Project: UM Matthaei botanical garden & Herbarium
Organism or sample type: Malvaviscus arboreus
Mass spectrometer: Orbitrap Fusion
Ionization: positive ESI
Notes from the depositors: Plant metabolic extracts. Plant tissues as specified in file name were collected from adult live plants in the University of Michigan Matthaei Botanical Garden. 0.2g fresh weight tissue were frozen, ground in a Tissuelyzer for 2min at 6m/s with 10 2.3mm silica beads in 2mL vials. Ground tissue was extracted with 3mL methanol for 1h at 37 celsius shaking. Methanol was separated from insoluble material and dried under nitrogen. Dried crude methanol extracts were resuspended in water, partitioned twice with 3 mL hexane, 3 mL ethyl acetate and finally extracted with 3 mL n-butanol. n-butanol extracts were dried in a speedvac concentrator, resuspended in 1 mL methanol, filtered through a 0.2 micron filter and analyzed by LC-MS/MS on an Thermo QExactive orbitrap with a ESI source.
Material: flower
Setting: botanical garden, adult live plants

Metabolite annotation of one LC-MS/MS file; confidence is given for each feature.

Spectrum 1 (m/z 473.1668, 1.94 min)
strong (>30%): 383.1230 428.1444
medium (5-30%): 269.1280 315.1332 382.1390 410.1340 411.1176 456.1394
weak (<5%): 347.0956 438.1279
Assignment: Ion C22H25N4O8+, likely [M+H]+ of C22H24N4O8; structure open. Class: Carboxylic acids and derivatives.
Assigned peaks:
- 269.1280: C16H17N2O2+
- 315.1332: C17H19N2O4+
- 382.1390: C20H20N3O5+ (loss of C2H5NO3)
- 383.1230: C20H19N2O6+ (loss of C2H6N2O2)
- 410.1340: C21H20N3O6+ (loss of CH5NO2)
- 411.1176: C21H19N2O7+ (loss of CH6N2O)
- 428.1444: C21H22N3O7+ (loss of CH3NO)
- 438.1279: C22H20N3O7+ (loss of H2O + NH3)
- 456.1394: C22H22N3O8+ (loss of NH3)
Chance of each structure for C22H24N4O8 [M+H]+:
- NC(=O)C(O)C1NC(=O)C(N)Cc2ccc(O)c(c2)Oc2cccc(c2)CC(C(=O)O)NC1=O, p=20%
- NC(=O)C(O)C1N=C(O)C(N)Cc2ccc(O)c(c2)Oc2ccc(cc2)CC(C(=O)O)N=C1O, p=12%
- none of these, p=68%

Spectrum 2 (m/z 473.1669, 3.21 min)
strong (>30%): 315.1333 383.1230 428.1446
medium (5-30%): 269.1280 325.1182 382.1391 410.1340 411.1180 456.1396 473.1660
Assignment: Ion C22H25N4O8+, likely [M+H]+ of C22H24N4O8; structure open. Class: Carboxylic acids and derivatives.
Assigned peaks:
- 269.1280: C16H17N2O2+
- 315.1333: C17H19N2O4+
- 325.1182: C18H17N2O4+
- 382.1391: C20H20N3O5+ (loss of C2H5NO3)
- 383.1230: C20H19N2O6+ (loss of C2H6N2O2)
- 410.1340: C21H20N3O6+ (loss of CH5NO2)
- 411.1180: C21H19N2O7+ (loss of CH6N2O)
- 428.1446: C21H22N3O7+ (loss of CH3NO)
- 456.1396: C22H22N3O8+ (loss of NH3)
- 473.1660: precursor
Chance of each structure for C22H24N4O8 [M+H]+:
- NC(=O)C(O)C1NC(=O)C(N)Cc2ccc(O)c(c2)Oc2cccc(c2)CC(C(=O)O)NC1=O, p=16%
- NC(=O)C(O)C1N=C(O)C(N)Cc2ccc(O)c(c2)Oc2ccc(cc2)CC(C(=O)O)N=C1O, p=12%
- none of these, p=72%

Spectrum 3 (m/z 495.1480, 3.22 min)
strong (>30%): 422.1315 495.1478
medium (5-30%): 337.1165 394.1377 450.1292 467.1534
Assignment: Ion C22H24N4NaO8+, likely [M+Na]+ of C22H24N4O8; structure open. Class: Carboxylic acids and derivatives.
Assigned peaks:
- 337.1165: C17H18N2NaO4+
- 394.1377: C19H21N3NaO5+
- 422.1315: C20H21N3NaO6+ (loss of C2H3NO2)
- 450.1292: C21H21N3NaO7+ (loss of CH3NO)
- 467.1534: C21H24N4NaO7+ (loss of CO)
- 495.1478: precursor
Chance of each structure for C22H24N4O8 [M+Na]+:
- NC(=O)C(O)C1NC(=O)C(N)Cc2ccc(O)c(c2)Oc2cccc(c2)CC(C(=O)O)NC1=O, p=27%
- NC(=O)C(O)C1N=C(O)C(N)Cc2ccc(O)c(c2)Oc2ccc(cc2)CC(C(=O)O)N=C1O, p=4%
- none of these, p=69%

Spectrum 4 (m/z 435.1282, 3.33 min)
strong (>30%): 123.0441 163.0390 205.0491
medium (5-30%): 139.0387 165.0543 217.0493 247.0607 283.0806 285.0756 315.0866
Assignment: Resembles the [M+H]+ spectrum of epicatechin 8-C-beta-D-glucopyranoside (OCC1OC(c2c(O)cc(O)c3c2OC(c2ccc(O)c(O)c2)C(O)C3)C(O)C(O)C1O, m/z 453.1391); the precursor differs by -H2O. (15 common, 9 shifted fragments) Ion formula C21H23O10+. The link is tentative.
Assigned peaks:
- 123.0441: C7H7O2+
- 139.0387: C7H7O3+
- 163.0390: C9H7O3+
- 165.0543: C9H9O3+
- 205.0491: C11H9O4+
- 217.0493: C12H9O4+
- 247.0607: C13H11O5+
- 283.0806: C13H15O7+
- 285.0756: C16H13O5+
- 315.0866: C17H15O6+

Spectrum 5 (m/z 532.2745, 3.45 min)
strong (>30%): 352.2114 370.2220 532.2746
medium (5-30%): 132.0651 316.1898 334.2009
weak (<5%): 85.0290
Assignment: Ion formula C25H42NO11+; adduct and structure open.
Assigned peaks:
- 85.0290: C4H5O2+
- 132.0651: C5H10NO3+
- 334.2009: C19H28NO4+
- 352.2114: C19H30NO5+
- 370.2220: C19H32NO6+
- 532.2746: precursor

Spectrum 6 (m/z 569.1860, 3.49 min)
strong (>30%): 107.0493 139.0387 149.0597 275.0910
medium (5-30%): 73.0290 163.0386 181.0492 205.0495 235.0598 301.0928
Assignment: Ion formula C26H33O14+; adduct and structure open. Class: Flavonoids.
Assigned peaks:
- 73.0290: C3H5O2+
- 107.0493: C7H7O+
- 139.0387: C7H7O3+
- 149.0597: C9H9O2+
- 163.0386: C9H7O3+
- 181.0492: C9H9O4+
- 205.0495: C11H9O4+
- 235.0598: C12H11O5+
- 275.0910: C15H15O5+
- 301.0928: C13H17O8+

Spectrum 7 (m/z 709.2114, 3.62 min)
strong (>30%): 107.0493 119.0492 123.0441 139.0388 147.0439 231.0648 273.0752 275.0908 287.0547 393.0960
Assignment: Ion C36H37O15+, likely [M+H]+ of C36H36O15; structure open. Class: Flavonoids.
Assigned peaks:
- 107.0493: C7H7O+
- 119.0492: C8H7O+
- 123.0441: C7H7O2+
- 139.0388: C7H7O3+
- 147.0439: C9H7O2+
- 231.0648: C13H11O4+
- 273.0752: C15H13O5+
- 275.0908: C15H15O5+
- 287.0547: C15H11O6+
- 393.0960: C22H17O7+
Chance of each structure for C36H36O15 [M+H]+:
- OCC1OC(OC2C(c3ccc(O)cc3)Oc3cc(O)cc(O)c3C2c2c(O)cc(O)c3c2OC(c2ccc(O)cc2)C(O)C3)C(O)C(O)C1O (in silico), p=6%
- OCC1OC(OC2Cc3c(O)cc(O)c(C4c5c(O)cc(O)cc5OC(c5ccc(O)cc5)C4O)c3OC2c2ccc(O)cc2)C(O)C(O)C1O (in silico), p=5%
- none of these, p=89%

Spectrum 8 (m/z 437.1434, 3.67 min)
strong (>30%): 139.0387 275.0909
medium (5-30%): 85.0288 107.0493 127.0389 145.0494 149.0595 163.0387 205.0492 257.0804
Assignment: C21H24O10, [M+H]+: OCC1OC(Oc2cc(O)c3c(c2)OC(c2ccc(O)cc2)C(O)C3)C(O)C(O)C1O or an isomer (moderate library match). Class: Phenylpropanoids and polyketides / Flavonoids.
Assigned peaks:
- 107.0493: C7H7O+
- 139.0387: C7H7O3+
- 149.0595: C9H9O2+
- 163.0387: C9H7O3+
- 257.0804: C15H13O4+
- 275.0909: C15H15O5+

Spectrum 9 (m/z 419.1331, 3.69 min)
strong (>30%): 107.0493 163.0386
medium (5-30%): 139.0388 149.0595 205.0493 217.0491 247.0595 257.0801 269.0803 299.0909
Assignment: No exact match. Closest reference: Nothofagin, O=C(CCc1ccc(O)cc1)c1c(O)cc(O)c(C2OC(CO)C(O)C(O)C2O)c1O ([M+H]+ 437.1442), shifted by -18.0106 (-H2O). (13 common, 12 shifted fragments) That gives C21H23O9+. Most simply water lost: an anhydro form, or an in-source dehydration ion of the same compound, position undetermined. The scaffold is a hypothesis.
Assigned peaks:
- 107.0493: C7H7O+
- 139.0388: C7H7O3+
- 149.0595: C9H9O2+
- 163.0386: C9H7O3+
- 205.0493: C11H9O4+
- 217.0491: C12H9O4+
- 247.0595: C13H11O5+
- 257.0801: C15H13O4+
- 269.0803: C16H13O4+
- 299.0909: C17H15O5+

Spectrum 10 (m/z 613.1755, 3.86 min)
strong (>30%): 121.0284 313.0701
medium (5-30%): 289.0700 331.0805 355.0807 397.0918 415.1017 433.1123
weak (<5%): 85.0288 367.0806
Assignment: Ion C27H33O16+, likely [M+H]+ of C27H32O16; structure open.
Assigned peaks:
- 85.0288: C4H5O2+
- 121.0284: C7H5O2+
- 289.0700: C15H13O6+
- 313.0701: C17H13O6+
- 331.0805: C17H15O7+
- 355.0807: C19H15O7+
- 415.1017: C21H19O9+
- 433.1123: C21H21O10+

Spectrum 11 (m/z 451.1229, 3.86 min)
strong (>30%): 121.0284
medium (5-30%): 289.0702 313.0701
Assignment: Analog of Phloridzin (O=C(CCc1ccc(O)cc1)c1c(O)cc(O)cc1OC1OC(CO)C(O)C(O)C1O); mass difference +13.9793, +O -H2. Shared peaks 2, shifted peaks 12. That gives C21H22O11 ([M+H]+). Reads as CH2 oxidized to a carbonyl. The formula is firmer than the structure.
Assigned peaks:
- 121.0284: C7H5O2+
- 289.0702: C15H13O6+
- 313.0701: C17H13O6+

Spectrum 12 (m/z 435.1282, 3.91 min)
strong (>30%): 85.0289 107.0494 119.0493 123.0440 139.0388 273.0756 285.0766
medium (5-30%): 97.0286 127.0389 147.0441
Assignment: Ion formula C21H23O10+; adduct and structure open.
Assigned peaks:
- 85.0289: C4H5O2+
- 97.0286: C5H5O2+
- 107.0494: C7H7O+
- 119.0493: C8H7O+
- 123.0440: C7H7O2+
- 127.0389: C6H7O3+
- 139.0388: C7H7O3+
- 147.0441: C9H7O2+
- 273.0756: C15H13O5+
- 285.0766: C16H13O5+

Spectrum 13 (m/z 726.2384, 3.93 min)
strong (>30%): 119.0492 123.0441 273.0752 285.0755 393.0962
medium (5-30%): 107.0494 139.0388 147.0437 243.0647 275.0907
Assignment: Ion C36H40NO15+, likely [M+NH4]+ of C36H36O15; structure open. Class: Flavonoids.
Assigned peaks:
- 107.0494: C7H7O+
- 119.0492: C8H7O+
- 123.0441: C7H7O2+
- 139.0388: C7H7O3+
- 147.0437: C9H7O2+
- 243.0647: C14H11O4+
- 273.0752: C15H13O5+
- 275.0907: C15H15O5+
- 285.0755: C16H13O5+
- 393.0962: C22H17O7+

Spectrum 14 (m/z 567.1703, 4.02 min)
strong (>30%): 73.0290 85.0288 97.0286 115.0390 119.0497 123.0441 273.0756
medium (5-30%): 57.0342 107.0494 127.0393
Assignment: Ion formula probably C26H31O14+.
Assigned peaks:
- 57.0342: C3H5O+
- 73.0290: C3H5O2+
- 85.0288: C4H5O2+
- 97.0286: C5H5O2+
- 107.0494: C7H7O+
- 115.0390: C5H7O3+
- 119.0497: C8H7O+
- 123.0441: C7H7O2+
- 127.0393: C6H7O3+
- 273.0756: C15H13O5+

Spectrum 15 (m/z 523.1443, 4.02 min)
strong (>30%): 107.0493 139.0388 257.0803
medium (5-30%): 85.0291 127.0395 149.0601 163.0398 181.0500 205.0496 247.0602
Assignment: Ion C24H27O13+, likely [M+H]+ of C24H26O13; structure open. Class: Flavonoids.
Assigned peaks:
- 85.0291: C4H5O2+
- 107.0493: C7H7O+
- 127.0395: C6H7O3+
- 139.0388: C7H7O3+
- 149.0601: C9H9O2+
- 163.0398: C9H7O3+
- 181.0500: C9H9O4+
- 205.0496: C11H9O4+
- 247.0602: C13H11O5+
- 257.0803: C15H13O4+
Chance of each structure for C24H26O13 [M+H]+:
- O=C(O)CC(=O)OCC1OC(Oc2cc(O)c3c(c2)OC(c2ccc(O)cc2)C(O)C3)C(O)C(O)C1O (in silico), p=11%
- O=C(O)CC(=O)OCC1OC(OC2Cc3c(O)cc(O)cc3OC2c2ccc(O)cc2)C(O)C(O)C1O (in silico), p=5%
- O=C(O)CC(=O)OCC1OC(Oc2cc(O)cc3c2CC(O)C(c2ccc(O)cc2)O3)C(O)C(O)C1O (in silico), p=5%
- none of these, p=79%

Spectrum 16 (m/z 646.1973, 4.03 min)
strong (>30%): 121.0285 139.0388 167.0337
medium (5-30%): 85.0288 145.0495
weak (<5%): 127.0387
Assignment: Ion formula C27H36NO17+; adduct and structure open.
Assigned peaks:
- 85.0288: C4H5O2+
- 121.0285: C7H5O2+
- 127.0387: C6H7O3+
- 139.0388: C7H7O3+
- 145.0495: C6H9O4+
- 167.0337: C8H7O4+

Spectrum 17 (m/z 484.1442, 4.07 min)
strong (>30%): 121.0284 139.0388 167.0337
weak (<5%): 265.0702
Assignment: Ion C21H26NO12+, likely [M+NH4]+ of C21H22O12; structure open.
Assigned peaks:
- 121.0284: C7H5O2+
- 139.0388: C7H7O3+
- 167.0337: C8H7O4+
- 265.0702: C13H13O6+

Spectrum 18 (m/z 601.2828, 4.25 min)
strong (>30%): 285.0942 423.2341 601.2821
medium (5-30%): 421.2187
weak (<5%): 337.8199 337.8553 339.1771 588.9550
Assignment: Ion C27H46NaO13+, likely [M+Na]+ of C27H46O13; structure open.
Assigned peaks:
- 285.0942: C11H18NaO7+
- 339.1771: C16H28NaO6+
- 421.2187: C21H34NaO7+
- 423.2341: C21H36NaO7+
- 601.2821: precursor

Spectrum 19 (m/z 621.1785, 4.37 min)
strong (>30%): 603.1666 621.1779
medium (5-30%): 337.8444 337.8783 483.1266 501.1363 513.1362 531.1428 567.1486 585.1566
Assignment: Ion C27H34NaO15+, likely [M+Na]+ of C27H34O15; structure open. Class: Linear 1,3-diarylpropanoids.
Assigned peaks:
- 501.1363: C23H26NaO11+
- 513.1362: C24H26NaO11+
- 603.1666: C27H32NaO14+ (loss of H2O)
- 621.1779: precursor
Chance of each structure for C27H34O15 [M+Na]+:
- Phloretin + C-Hex, C-Hex, O=C(CCc1ccc(O)cc1)c1c(O)c(C2OC(CO)C(O)C(O)C2O)c(O)c(C2OC(CO)C(O)C(O)C2O)c1O, p=30%
- O=C(CCc1cc(C2OC(CO)C(O)C(O)C2O)c(O)c(C2OC(CO)C(O)C(O)C2O)c1)c1c(O)cc(O)cc1O, p=8%
- O=C(CCc1ccc(O)c(C2OC(CO)C(O)C(O)C2O)c1C1OC(CO)C(O)C(O)C1O)c1c(O)cc(O)cc1O, p=6%
- O=C(CCc1cccc(O)c1)c1c(O)c(C2OC(CO)C(O)C(O)C2O)c(O)c(C2OC(CO)C(O)C(O)C2O)c1O (in silico), p=5%
- none of these, p=51%

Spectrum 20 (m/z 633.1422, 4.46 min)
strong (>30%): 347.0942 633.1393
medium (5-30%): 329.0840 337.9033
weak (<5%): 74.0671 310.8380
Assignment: Ion formula C27H30NaO16+; adduct and structure open. Class: Flavonoids.
Assigned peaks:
- 329.0840: C12H18NaO9+
- 347.0942: C12H20NaO10+
- 633.1393: precursor

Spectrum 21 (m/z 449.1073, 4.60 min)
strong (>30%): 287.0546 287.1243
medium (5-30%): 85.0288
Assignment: Ion formula C21H21O11+; adduct and structure open. Class: Flavonoids.
Assigned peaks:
- 85.0288: C4H5O2+
- 287.0546: C15H11O6+

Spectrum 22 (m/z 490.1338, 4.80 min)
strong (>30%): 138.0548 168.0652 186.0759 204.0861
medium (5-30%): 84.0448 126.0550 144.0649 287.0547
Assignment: Ion C23H24NO11+, likely [M+H]+ of C23H23NO11; structure open.
Assigned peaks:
- 84.0448: C4H6NO+
- 126.0550: C6H8NO2+
- 138.0548: C7H8NO2+
- 144.0649: C6H10NO3+
- 168.0652: C8H10NO3+
- 186.0759: C8H12NO4+
- 204.0861: C8H14NO5+
- 287.0547: C15H11O6+

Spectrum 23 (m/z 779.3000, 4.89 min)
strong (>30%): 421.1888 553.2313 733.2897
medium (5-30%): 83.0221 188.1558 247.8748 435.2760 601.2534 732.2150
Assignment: Unknown.

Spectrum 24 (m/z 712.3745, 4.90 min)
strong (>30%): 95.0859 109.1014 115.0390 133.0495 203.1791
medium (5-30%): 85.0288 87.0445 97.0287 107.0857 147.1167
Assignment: Ion C32H58NO16+, likely [M+NH4]+ of C32H54O16; structure open. Class: Prenol lipids.
Assigned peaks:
- 85.0288: C4H5O2+
- 87.0445: C4H7O2+
- 95.0859: C7H11+
- 97.0287: C5H5O2+
- 107.0857: C8H11+
- 109.1014: C8H13+
- 115.0390: C5H7O3+
- 133.0495: C5H9O4+
- 147.1167: C11H15+
- 203.1791: C15H23+

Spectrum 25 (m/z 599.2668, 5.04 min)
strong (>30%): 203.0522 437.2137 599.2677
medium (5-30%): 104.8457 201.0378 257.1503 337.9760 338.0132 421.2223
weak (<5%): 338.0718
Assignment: Ion C27H44NaO13+, likely [M+Na]+ of C27H44O13; structure open. Class: Prenol lipids.
Assigned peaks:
- 201.0378: C6H10NaO6+
- 203.0522: C6H12NaO6+
- 257.1503: C15H22NaO2+
- 338.0132: C10H10O13+•
- 437.2137: C21H34NaO8+
- 599.2677: precursor

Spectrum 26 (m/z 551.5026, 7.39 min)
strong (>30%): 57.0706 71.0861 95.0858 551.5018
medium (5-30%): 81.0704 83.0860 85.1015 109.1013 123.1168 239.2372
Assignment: Ion formula C35H67O4+; adduct and structure open. Class: Glycerolipids.
Assigned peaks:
- 57.0706: C4H9+
- 71.0861: C5H11+
- 81.0704: C6H9+
- 83.0860: C6H11+
- 85.1015: C6H13+
- 95.0858: C7H11+
- 109.1013: C8H13+
- 123.1168: C9H15+
- 239.2372: C16H31O+
- 551.5018: precursor
